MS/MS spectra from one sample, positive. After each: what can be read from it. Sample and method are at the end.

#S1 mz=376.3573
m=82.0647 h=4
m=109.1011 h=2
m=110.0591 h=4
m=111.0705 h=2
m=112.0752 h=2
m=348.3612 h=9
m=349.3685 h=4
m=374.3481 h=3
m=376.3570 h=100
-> Composition C25H46NO+; not identified further. RT 675 s.
Structure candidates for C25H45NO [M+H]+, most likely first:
- 5-icosyl-1H-pyrrole-2-carbaldehyde, CCCCCCCCCCCCCCCCCCCCc1ccc(C=O)[nH]1 (16%)
- 3-icosyl-1H-pyrrole-2-carbaldehyde, CCCCCCCCCCCCCCCCCCCCc1cc[nH]c1C=O (12%)
- 4-nonadecoxyaniline, CCCCCCCCCCCCCCCCCCCOc1ccc(N)cc1 (4%)
- something else (68%)

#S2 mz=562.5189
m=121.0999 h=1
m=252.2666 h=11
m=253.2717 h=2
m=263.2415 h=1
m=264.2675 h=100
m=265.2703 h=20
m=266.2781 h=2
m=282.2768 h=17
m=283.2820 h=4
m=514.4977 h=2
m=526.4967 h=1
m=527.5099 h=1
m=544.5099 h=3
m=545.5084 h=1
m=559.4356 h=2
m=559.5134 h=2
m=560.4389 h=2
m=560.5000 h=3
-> Fragments: 282.2768 C18H36NO+, 264.2675 C18H34N+, 252.2666 C17H34N+. ceramide; Cer 18:1;O2/18:2; C36H67NO3; [M+H]+. RT 659 s.

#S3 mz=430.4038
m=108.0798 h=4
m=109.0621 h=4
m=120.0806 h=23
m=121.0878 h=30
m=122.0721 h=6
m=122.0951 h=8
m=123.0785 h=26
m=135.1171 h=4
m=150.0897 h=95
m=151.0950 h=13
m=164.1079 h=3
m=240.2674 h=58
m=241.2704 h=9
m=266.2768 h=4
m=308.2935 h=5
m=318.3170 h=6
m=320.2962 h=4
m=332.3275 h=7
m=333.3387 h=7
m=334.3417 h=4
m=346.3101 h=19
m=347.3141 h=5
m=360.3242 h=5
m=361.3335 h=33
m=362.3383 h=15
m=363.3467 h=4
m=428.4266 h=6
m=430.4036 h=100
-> Fragments: 346.3101 C23H40NO+, 332.3275 C23H42N+, 240.2674 C16H34N+, 150.0897 C9H12NO+, 122.0951 C8H12N+, 120.0806 C8H10N+. Best formula C29H51NO as [M+H]+; not identified further. RT 716 s.

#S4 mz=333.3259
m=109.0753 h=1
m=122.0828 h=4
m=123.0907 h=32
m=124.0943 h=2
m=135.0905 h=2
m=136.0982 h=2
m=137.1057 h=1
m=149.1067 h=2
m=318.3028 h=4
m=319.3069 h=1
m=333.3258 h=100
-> Composition C22H41N2+; not identified further. RT 647 s.
Structure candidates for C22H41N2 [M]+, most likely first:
- N,N-dimethyl-1-pentadecylpyridin-1-ium-4-amine, CCCCCCCCCCCCCCC[n+]1ccc(N(C)C)cc1 (30%)
- something else (70%)

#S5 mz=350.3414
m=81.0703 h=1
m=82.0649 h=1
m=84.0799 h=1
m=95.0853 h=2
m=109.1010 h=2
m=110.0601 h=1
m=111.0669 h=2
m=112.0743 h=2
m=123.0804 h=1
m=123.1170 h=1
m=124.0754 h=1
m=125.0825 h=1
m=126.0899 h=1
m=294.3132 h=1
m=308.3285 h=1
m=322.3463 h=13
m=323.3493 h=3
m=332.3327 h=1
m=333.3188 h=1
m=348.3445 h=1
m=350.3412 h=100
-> Main product ions: 322.3463 C22H44N+, 112.0743 C6H10NO+, 110.0601 C6H8NO+, 109.1010 C8H13+, 95.0853 C7H11+, 81.0703 C6H9+. C23H44NO+; most likely C23H43NO as [M+H]+. No structure assigned. RT 673 s.

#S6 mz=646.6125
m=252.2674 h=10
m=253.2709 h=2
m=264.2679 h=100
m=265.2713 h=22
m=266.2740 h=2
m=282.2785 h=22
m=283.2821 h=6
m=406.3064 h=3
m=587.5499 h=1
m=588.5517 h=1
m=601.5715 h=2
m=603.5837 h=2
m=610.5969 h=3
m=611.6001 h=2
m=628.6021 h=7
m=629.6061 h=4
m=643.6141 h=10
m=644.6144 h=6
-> Lipid: Cer 18:1;O2/24:2 (C42H79NO3, [M+H]+). RT 786 s.

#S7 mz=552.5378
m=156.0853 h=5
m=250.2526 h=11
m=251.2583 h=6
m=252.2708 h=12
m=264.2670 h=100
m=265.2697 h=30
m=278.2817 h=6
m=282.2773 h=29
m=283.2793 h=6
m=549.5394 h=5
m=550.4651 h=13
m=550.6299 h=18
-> Main product ions: 282.2773 C18H36NO+, 264.2670 C18H34N+, 250.2526 C17H32N+. ceramide; Cer 18:1;O2/17:0; C35H69NO3; [M+H]+. RT 705 s.

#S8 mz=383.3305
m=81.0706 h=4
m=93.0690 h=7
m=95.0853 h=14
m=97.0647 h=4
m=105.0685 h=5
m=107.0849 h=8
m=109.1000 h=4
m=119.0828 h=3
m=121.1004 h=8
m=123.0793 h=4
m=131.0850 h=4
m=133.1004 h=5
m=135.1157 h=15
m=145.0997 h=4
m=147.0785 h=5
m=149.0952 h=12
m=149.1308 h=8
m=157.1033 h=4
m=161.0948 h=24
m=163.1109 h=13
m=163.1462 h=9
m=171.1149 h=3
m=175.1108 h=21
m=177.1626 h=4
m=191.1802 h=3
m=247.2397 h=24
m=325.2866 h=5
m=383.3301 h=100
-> Peaks explained: 247.2397 C18H31+, 175.1108 C12H15O+, 161.0948 C11H13O+, 135.1157 C10H15+. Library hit: C(CCC(C)C1CCC2C3=CC=C4CC(=O)CCC4(C)C3CCC21C)C(C)C; C27H42O; [M+H]+. Alternative with the same formula: Cholest-4,6-Dien-3-One (CC(C)CCCC(C)C1CCC2C3C=CC4=CC(=O)CCC4(C)C3CCC12C). RT 637 s.

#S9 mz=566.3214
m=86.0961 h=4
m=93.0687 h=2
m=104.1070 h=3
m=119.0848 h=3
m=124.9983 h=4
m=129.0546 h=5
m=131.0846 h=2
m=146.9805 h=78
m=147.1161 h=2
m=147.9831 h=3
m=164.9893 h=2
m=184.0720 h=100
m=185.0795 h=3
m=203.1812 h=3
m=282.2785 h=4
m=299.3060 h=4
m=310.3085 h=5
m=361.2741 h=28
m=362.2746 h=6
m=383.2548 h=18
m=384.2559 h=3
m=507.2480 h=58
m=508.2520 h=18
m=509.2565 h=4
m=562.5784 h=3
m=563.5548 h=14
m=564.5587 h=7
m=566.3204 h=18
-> Peaks explained: 146.9805 C2H5NaO4P+, 129.0546 C6H9O3+. Composition C28H50NNaO7P+; not identified further. Likely class: Glycerophospholipids. RT 792 s.

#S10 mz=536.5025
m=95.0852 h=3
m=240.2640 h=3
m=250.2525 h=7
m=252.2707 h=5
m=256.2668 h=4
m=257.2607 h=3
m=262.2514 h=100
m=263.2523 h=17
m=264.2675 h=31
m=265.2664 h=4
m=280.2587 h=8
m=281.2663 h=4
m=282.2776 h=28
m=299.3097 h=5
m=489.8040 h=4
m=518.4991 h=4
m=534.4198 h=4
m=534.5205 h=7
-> Fragments: 264.2675 C18H34N+, 262.2514 C18H32N+. ceramide; Cer 34:2;O2; C34H65NO3; [M+H]+. RT 654 s.

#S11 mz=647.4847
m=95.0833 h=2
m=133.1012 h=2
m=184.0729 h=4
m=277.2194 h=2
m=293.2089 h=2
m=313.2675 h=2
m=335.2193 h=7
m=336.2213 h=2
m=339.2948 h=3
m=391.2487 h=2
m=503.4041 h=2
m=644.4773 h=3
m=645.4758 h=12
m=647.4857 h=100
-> Not annotated. RT 617 s.

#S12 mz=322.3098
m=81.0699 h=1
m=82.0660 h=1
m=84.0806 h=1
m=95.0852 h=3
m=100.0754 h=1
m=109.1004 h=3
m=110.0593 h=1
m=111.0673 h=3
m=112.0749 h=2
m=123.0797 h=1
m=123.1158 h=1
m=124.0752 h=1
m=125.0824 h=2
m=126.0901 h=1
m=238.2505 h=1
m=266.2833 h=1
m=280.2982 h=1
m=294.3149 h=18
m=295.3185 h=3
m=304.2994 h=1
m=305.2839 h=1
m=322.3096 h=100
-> C21H40NO+; most likely C21H39NO as [M+H]+. No structure assigned. RT 637 s.

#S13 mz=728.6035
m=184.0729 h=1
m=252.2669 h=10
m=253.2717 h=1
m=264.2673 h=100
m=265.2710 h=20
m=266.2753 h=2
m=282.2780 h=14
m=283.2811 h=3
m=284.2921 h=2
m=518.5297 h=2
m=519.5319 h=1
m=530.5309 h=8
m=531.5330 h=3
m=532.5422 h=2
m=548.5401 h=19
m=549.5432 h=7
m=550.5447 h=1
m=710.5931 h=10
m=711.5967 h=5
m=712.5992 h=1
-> Peaks explained: 282.2780 C18H36NO+, 264.2673 C18H34N+, 252.2669 C17H34N+. Level 3: HexCer 18:1;O2/18:0 | C42H81NO8 | [M+H]+. Double-bond positions are not determined. RT 665 s.

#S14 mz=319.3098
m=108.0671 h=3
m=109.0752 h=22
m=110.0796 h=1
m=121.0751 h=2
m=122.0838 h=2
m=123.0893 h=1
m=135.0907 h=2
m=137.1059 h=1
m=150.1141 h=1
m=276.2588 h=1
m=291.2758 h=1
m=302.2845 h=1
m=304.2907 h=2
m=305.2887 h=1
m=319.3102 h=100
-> Composition C21H39N2+; not identified further. RT 629 s.

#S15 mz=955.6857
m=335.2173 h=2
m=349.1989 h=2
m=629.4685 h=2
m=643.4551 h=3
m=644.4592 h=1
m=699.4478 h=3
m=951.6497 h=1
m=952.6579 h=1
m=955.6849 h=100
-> No annotation. RT 684 s.

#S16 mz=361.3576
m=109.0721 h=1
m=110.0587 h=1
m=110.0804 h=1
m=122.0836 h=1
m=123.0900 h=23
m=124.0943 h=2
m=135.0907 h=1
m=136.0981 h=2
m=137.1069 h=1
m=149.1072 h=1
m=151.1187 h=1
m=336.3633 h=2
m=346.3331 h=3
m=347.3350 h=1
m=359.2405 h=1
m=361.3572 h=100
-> Unassigned. RT 688 s.

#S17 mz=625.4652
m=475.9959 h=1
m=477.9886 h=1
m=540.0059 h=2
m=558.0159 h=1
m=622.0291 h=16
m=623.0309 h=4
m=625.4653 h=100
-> No confident match or formula. RT 637 s.

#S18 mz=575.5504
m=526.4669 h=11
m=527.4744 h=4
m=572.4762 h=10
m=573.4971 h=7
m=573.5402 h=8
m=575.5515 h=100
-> Not annotated. RT 726 s.

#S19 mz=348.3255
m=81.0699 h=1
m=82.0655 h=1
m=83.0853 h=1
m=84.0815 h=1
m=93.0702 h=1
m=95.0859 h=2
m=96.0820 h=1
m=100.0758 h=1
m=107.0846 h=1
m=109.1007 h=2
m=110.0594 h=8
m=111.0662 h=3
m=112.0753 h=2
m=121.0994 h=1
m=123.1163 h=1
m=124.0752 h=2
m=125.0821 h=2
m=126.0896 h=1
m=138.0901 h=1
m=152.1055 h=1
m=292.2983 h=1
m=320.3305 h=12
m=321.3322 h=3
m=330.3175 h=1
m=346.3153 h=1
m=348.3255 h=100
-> Fragments: 320.3305 C22H42N+, 112.0753 C6H10NO+, 110.0594 C6H8NO+, 95.0859 C7H11+. Composition C23H42NO+; not identified further. RT 640 s.

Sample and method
Source given for the study: food metagenome
Instrument: maXis
Study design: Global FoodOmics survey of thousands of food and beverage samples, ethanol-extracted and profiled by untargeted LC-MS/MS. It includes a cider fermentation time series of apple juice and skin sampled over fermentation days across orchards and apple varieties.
Material: food
Method: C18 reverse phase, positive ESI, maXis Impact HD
Extract: ethanol-water
Study: GFOP - Food - Plate1-26;28
